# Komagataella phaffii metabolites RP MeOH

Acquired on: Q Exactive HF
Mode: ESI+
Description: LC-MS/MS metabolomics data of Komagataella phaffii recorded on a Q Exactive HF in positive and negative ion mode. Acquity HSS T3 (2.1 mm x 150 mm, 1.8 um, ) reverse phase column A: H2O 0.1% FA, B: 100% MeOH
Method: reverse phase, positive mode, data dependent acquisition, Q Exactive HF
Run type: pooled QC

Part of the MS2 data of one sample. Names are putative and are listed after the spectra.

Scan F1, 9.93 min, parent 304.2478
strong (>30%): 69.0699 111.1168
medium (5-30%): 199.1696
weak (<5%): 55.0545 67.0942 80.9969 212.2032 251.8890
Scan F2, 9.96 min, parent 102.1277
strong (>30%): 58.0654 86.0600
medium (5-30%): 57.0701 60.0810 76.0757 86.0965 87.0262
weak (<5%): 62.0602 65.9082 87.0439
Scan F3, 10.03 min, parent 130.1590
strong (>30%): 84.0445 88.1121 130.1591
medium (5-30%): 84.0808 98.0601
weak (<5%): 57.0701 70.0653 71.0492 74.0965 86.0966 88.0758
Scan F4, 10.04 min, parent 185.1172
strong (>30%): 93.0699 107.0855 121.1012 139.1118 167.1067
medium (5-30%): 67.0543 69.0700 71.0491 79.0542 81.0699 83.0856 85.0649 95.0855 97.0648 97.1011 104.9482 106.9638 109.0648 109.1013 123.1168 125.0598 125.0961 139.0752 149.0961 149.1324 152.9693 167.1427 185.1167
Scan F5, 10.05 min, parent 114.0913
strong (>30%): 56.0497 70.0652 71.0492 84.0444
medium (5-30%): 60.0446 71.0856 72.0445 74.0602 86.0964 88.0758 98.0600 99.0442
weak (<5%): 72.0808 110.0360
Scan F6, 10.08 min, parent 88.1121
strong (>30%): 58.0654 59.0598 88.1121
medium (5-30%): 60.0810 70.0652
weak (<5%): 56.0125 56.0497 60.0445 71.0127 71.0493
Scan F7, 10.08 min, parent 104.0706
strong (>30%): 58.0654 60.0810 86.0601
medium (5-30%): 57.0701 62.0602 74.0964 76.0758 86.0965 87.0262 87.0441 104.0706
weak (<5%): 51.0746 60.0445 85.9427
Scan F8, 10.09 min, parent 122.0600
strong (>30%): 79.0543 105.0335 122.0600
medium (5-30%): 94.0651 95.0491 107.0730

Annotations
F1 (304.2478): Ion formula C16H34NO4+; adduct and structure open. Class: Carboxylic acids and derivatives.
F2 (102.1277): Ion formula C6H16N+; adduct and structure open.
F3 (130.1590): Ion formula C8H20N+; adduct and structure open. Class: Organonitrogen compounds. Confidence 0.99.
F4 (185.1172): Ion C10H17O3+, likely [M+H]+ of C10H16O3; structure open.
F5 (114.0913): Ion formula C6H12NO+; adduct and structure open.
F6 (88.1121): Peaks explained: 60.0810 C3H10N+, 58.0654 C3H8N+. Ion C5H14N+, likely [M+H]+ of C5H13N; structure open. Class: Organonitrogen compounds. Confidence 0.98.
Ranked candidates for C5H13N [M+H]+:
- Pentylamine, CCCCCN 0.11
- N,N-Diethylmethylamine, CCN(C)CC 0.07
- Isoamylamine, CC(C)CCN 0.07
- N-ethylpropan-1-amine, CCCNCC 0.05
- N-ethylpropan-2-amine, CCNC(C)C 0.05
- none of these 0.65
F7 (104.0706): Assigned ions: 86.0601 C4H8NO+, 76.0758 C3H10NO+, 60.0810 C3H10N+, 58.0654 C3H8N+. Ion C4H10NO2+, likely [M+H]+ of C4H9NO2; structure open. Confidence 0.73.
F8 (122.0600): Ion formula C7H8NO+; adduct and structure open. Class: Benzene and substituted derivatives.
